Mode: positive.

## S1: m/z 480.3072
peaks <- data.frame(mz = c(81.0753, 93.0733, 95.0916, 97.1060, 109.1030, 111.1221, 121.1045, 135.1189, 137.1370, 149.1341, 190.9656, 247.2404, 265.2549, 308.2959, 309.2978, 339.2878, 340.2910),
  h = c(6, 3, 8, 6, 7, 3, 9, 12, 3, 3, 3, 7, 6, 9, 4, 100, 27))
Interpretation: Level 3: LPE 18:1 | C23H46NO7P | [M+H]+. Elutes at 405 s.
Fragment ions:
  339.2878 = C21H39O3+
  308.2959 = C20H38NO+
  247.2404 = C18H31+

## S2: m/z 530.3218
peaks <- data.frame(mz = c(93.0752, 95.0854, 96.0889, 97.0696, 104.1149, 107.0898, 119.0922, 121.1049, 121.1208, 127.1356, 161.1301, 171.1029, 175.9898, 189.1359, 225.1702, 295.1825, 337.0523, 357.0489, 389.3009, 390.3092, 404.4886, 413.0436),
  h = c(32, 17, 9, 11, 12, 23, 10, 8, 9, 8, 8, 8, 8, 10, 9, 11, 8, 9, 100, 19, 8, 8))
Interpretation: Fragments are those of a lysophosphatidylethanolamine. Mass fits LPE 22:4, C27H48NO7P, as [M+H]+. Elutes at 411 s.
Fragment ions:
  390.3092 = C21H45NO3P+
  389.3009 = C25H41O3+
  95.0854 = C7H11+

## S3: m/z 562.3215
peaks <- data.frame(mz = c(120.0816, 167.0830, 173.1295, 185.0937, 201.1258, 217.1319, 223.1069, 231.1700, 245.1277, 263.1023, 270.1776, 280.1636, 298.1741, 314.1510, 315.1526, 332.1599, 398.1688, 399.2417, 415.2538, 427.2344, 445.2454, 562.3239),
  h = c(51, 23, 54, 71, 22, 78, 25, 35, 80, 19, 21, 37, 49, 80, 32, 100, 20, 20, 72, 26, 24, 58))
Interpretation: C28H44N5O7+; most likely C28H43N5O7 as [M+H]+. No structure assigned. Likely class: Polypeptides. Elutes at 235 s.
Fragment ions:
  562.3239 = C28H44N5O7+ precursor
  445.2454 = C23H33N4O5+
  427.2344 = C23H31N4O4+
  415.2538 = C19H35N4O6+
  398.1688 = C16H24N5O7+
  332.1599 = C17H22N3O4+
  314.1510 = C17H20N3O3+
  280.1636 = C14H22N3O3+
  270.1776 = C8H24N5O5+
  263.1023 = C13H15N2O4+
  245.1277 = C14H17N2O2+
  231.1700 = C11H23N2O3+
  223.1069 = C11H15N2O3+
  217.1319 = C13H17N2O+
  201.1258 = C14H17O+
  173.1295 = C8H17N2O2+
  120.0816 = C8H10N+
Possible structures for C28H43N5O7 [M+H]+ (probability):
  CCC(C)C(NC(=O)C(CO)NC(=O)C1CCCN1C(=O)C(N)Cc1ccccc1)C(=O)NC(C(=O)O)C(C)C (in silico) 0.07
  CC(C)CC(NC(=O)C(CO)NC(=O)C1CCCN1C(=O)C(N)Cc1ccccc1)C(=O)NC(C(=O)O)C(C)C (in silico) 0.05
  not listed 0.88

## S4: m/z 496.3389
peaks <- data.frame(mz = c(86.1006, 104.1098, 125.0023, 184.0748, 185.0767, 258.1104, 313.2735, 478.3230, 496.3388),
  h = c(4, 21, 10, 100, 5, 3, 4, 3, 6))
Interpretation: C24H50NO7P, seen as [M+H]+: LPC 16:0. (lysophosphatidylcholine). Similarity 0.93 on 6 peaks. Elutes at 404 s.
Fragment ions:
  496.3388 = C24H51NO7P+ precursor
  313.2735 = C19H37O3+

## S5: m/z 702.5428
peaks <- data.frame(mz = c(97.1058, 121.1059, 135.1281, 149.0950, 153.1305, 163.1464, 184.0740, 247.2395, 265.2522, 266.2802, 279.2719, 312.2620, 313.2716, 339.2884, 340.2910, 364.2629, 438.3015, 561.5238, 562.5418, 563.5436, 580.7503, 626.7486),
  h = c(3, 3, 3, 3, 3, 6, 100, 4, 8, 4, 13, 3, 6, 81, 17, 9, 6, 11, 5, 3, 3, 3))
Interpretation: The ion is C39H77NO7P+. Likely class: Glycerophospholipids. Elutes at 436 s.
Fragment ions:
  561.5238 = C37H69O3+
  339.2884 = C21H39O3+
  313.2716 = C19H37O3+
  265.2522 = C18H33O+
  163.1464 = C12H19+

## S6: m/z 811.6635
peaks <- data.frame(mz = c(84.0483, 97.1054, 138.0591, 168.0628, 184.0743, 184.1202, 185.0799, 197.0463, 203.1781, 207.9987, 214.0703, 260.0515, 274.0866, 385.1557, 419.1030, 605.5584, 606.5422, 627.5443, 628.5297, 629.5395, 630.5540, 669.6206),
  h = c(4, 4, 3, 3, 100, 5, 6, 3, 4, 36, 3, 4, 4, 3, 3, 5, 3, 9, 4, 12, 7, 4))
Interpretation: [M+H]+ of SM 42:3;O2, C47H91N2O6P (rule-based lipid annotation). Elutes at 394 s.
Fragment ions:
  627.5443 = C38H76O4P+
  207.9987 = C5H7NO6P+
  203.1781 = C15H23+

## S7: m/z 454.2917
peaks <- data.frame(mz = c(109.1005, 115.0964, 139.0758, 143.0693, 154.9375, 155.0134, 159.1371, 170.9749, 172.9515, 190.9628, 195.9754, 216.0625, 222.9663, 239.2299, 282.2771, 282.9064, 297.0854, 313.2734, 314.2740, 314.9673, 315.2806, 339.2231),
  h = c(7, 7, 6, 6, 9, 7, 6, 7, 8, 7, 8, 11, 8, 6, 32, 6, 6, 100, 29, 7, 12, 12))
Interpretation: lysophosphatidylethanolamine; LPE 16:0; C21H44NO7P; [M+H]+. Branching and the place of the chain on the backbone are not determined. Elutes at 403 s.
Fragment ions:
  313.2734 = C19H37O3+
  282.2771 = C18H36NO+
  216.0625 = C5H15NO6P+
  159.1371 = C9H19O2+
  154.9375 = CO7P+
  143.0693 = C7H11O3+
  139.0758 = C8H11O2+
  109.1005 = C8H13+

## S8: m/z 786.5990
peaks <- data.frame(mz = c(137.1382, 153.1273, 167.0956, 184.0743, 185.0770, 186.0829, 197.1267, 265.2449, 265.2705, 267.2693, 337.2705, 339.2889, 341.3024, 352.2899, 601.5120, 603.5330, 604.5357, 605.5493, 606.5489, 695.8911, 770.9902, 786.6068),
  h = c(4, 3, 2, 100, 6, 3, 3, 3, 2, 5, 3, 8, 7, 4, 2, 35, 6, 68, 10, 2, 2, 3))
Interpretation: PC 36:2, C44H84NO8P, [M+H]+; phosphatidylcholine by its class-specific fragments. Elutes at 389 s.
Fragment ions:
  786.6068 = C44H85NO8P+ precursor
  605.5493 = C39H73O4+
  603.5330 = C39H71O4+
  341.3024 = C21H41O3+
  339.2889 = C21H39O3+
  267.2693 = C18H35O+

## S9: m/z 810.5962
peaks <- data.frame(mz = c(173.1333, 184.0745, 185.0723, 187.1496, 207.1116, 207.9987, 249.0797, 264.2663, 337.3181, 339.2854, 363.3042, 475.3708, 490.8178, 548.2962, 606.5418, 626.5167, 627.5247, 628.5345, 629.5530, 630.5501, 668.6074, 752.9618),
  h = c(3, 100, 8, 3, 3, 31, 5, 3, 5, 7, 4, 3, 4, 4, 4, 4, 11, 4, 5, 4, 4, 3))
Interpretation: Lipid: PC 38:4 (C46H84NO8P, [M+H]+). Elutes at 389 s.
Fragment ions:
  629.5530 = C41H73O4+
  339.2854 = C21H39O3+
  207.9987 = C5H7NO6P+

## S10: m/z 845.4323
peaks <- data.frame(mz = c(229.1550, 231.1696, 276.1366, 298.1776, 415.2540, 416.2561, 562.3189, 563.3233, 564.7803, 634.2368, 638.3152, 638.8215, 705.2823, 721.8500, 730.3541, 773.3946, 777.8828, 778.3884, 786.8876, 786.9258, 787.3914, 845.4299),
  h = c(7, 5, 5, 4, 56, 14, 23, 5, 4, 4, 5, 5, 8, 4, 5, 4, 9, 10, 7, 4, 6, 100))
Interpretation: Unassigned. Elutes at 252 s.

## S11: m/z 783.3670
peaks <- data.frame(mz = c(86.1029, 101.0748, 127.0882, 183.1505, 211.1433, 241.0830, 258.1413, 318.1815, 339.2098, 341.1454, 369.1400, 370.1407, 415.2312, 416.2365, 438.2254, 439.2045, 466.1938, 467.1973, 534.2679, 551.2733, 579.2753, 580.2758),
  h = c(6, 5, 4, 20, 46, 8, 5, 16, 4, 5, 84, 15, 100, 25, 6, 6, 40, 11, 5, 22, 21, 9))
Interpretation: No annotation. Elutes at 242 s.

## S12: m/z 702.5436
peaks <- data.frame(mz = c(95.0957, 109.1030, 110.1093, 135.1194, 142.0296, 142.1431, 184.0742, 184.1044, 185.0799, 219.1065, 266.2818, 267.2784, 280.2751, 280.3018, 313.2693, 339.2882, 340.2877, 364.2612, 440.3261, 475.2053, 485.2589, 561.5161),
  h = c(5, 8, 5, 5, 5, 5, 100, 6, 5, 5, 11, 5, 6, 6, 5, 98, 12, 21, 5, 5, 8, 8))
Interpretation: The ion is C39H77NO7P+. Likely class: Glycerophospholipids. Elutes at 407 s.
Fragment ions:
  440.3261 = C25H47NO3P+
  339.2882 = C21H39O3+
  266.2818 = C18H36N+

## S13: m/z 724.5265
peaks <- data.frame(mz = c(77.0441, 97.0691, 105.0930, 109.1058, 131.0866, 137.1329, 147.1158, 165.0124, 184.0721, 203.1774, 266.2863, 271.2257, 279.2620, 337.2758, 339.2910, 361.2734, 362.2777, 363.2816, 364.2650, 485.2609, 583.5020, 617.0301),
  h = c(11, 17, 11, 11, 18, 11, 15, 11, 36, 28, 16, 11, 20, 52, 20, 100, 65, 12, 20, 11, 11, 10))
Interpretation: The ion is C39H76NNaO7P+. Likely class: Glycerophospholipids. Another ion of the same compound would help confirm this. Elutes at 407 s.
Fragment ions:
  583.5020 = C37H68NaO3+
  485.2609 = C23H43NaO7P+
  364.2650 = C25H34NO+
  271.2257 = C16H31O3+
  147.1158 = C11H15+
  137.1329 = C10H17+
  131.0866 = C10H11+

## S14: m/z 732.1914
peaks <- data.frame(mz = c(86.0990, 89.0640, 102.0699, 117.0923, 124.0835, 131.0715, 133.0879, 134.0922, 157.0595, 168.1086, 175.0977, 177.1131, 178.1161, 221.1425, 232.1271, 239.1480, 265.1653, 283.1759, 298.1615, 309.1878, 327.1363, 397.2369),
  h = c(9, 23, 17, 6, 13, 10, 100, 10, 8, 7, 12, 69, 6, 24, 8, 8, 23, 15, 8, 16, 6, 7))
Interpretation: Unassigned. Elutes at 282 s.

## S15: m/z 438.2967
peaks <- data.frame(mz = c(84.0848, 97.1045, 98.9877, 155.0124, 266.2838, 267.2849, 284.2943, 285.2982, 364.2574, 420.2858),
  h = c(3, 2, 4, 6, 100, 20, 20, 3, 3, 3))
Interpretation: C21H44NO6P, seen as [M+H]+: LPE O-16:1. Class: ether lysophosphatidylethanolamine. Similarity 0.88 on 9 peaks. Elutes at 412 s.
Fragment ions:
  420.2858 = C21H43NO5P+
  364.2574 = C18H39NO4P+
  284.2943 = C18H38NO+
  266.2838 = C18H36N+

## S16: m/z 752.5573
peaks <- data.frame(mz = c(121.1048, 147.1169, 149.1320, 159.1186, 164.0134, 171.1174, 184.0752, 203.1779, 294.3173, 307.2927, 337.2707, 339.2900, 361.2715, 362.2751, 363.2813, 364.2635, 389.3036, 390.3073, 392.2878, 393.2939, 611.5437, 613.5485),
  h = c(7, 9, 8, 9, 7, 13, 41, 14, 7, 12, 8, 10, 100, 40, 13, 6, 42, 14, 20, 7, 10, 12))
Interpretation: The ion is C43H79NO7P+. Likely class: Glycerophospholipids. Elutes at 419 s.
Fragment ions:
  611.5437 = C41H71O3+
  392.2878 = C20H43NO4P+
  389.3036 = C25H41O3+
  361.2715 = C23H37O3+
  339.2900 = C21H39O3+
  337.2707 = C21H37O3+
  294.3173 = C20H40N+
  203.1779 = C15H23+
  171.1174 = C13H15+
  149.1320 = C11H17+
  147.1169 = C11H15+

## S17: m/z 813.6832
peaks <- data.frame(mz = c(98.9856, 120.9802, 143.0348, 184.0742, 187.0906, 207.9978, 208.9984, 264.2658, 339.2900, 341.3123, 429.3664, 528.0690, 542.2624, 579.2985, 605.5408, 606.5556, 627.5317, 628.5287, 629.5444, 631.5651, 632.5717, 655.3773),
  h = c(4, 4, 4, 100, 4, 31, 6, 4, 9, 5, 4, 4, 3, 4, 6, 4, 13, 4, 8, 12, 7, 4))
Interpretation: Lipid: SM 42:2;O2 (C47H93N2O6P, [M+H]+). Elutes at 385 s.
Fragment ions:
  606.5556 = C35H77NO4P+
  341.3123 = C20H41N2O2+

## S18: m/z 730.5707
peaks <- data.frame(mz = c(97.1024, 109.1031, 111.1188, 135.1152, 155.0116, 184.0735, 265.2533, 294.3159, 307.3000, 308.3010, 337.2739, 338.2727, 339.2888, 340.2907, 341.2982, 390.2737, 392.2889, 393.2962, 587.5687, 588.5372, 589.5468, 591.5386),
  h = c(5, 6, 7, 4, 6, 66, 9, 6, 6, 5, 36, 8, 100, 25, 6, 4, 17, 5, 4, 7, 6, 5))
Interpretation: The ion is C41H81NO7P+. Likely class: Glycerophospholipids. Elutes at 433 s.
Fragment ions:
  591.5386 = C38H71O4+
  393.2962 = C24H41O4+
  392.2889 = C20H43NO4P+
  390.2737 = C20H41NO4P+
  339.2888 = C21H39O3+
  337.2739 = C21H37O3+
  307.3000 = C21H39O+
  294.3159 = C20H40N+
  265.2533 = C18H33O+
  135.1152 = C10H15+

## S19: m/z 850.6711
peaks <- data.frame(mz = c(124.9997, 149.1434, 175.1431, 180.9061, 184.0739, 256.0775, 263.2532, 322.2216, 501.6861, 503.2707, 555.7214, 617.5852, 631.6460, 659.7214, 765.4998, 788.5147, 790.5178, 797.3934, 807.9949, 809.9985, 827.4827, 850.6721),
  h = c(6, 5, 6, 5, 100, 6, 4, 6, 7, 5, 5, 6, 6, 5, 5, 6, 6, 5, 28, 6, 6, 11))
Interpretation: Level 3: PC O-42:5 | C50H92NO7P | [M+H]+. Elutes at 424 s.
Fragment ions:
  850.6721 = C50H93NO7P+ precursor
  617.5852 = C41H77O3+
  124.9997 = C2H6O4P+

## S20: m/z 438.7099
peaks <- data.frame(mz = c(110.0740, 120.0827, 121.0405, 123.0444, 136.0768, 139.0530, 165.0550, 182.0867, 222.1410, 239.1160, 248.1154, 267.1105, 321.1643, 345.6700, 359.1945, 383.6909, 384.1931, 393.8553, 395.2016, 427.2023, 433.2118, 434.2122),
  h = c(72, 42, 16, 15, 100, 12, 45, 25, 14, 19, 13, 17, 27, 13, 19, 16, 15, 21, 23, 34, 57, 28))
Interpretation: Unassigned. Elutes at 271 s.

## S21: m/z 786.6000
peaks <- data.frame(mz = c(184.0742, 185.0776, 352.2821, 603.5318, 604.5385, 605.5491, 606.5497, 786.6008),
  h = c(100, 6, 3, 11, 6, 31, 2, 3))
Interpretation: Level 3: PC 36:2 | C44H84NO8P | [M+H]+. Elutes at 439 s.
Fragment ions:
  786.6008 = C44H85NO8P+ precursor
  605.5491 = C39H73O4+
  603.5318 = C39H71O4+

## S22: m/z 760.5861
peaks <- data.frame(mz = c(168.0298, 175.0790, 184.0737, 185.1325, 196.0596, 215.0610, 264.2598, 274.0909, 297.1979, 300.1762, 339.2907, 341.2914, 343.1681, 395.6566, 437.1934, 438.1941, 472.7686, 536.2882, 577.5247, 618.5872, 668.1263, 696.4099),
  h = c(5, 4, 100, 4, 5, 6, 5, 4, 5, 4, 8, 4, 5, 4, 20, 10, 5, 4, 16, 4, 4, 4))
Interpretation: [M+H]+ of PC 34:1, C42H82NO8P (rule-based lipid annotation). Elutes at 364 s.
Fragment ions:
  300.1762 = C22H22N+
  196.0596 = C9H10NO4+
  168.0298 = C7H6NO4+

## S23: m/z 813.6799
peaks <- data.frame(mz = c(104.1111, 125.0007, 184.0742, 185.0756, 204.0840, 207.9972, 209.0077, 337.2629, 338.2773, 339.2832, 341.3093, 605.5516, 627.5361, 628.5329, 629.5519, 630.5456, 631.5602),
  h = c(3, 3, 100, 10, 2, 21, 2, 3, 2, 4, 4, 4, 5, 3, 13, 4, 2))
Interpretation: Fragments are those of a sphingomyelin. Mass fits SM 42:2;O2, C47H93N2O6P, as [M+H]+. Elutes at 415 s.

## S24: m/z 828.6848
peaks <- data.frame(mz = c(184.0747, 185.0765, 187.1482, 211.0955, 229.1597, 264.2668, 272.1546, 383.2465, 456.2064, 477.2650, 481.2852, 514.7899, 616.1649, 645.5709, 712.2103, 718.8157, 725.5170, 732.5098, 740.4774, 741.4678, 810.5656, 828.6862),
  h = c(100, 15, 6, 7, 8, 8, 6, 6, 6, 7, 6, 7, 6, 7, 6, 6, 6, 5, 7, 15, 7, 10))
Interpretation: ether phosphatidylcholine; PC O-40:2; C48H94NO7P; [M+H]+. Elutes at 406 s.
Fragment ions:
  828.6862 = C48H95NO7P+ precursor
  264.2668 = C18H34N+
  229.1597 = C16H21O+
  211.0955 = C11H15O4+
  187.1482 = C14H19+

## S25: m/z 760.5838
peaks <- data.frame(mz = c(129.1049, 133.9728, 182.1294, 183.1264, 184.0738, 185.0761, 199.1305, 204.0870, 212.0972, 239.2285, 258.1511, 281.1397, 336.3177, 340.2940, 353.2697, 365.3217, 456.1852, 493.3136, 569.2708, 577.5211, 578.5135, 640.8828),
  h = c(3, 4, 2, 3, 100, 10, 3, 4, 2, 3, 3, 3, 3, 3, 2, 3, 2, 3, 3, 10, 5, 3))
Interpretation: Level 3: PC 34:1 | C42H82NO8P | [M+H]+. Elutes at 385 s.
Fragment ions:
  578.5135 = C36H68NO4+
  577.5211 = C37H69O4+

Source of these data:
Organism: Homo sapiens
Mass spectrometer: maXis
Study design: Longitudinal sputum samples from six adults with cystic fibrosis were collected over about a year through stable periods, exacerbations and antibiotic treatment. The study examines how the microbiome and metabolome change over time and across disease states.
Clinical group: cystic fibrosis
Extract: ethyl acetate and methanol
Material: sputum
Method: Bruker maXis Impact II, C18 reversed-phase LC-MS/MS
Data set: Longitudinal CF Sputum Samples
Keywords: Cystic Fibrosis
Accession: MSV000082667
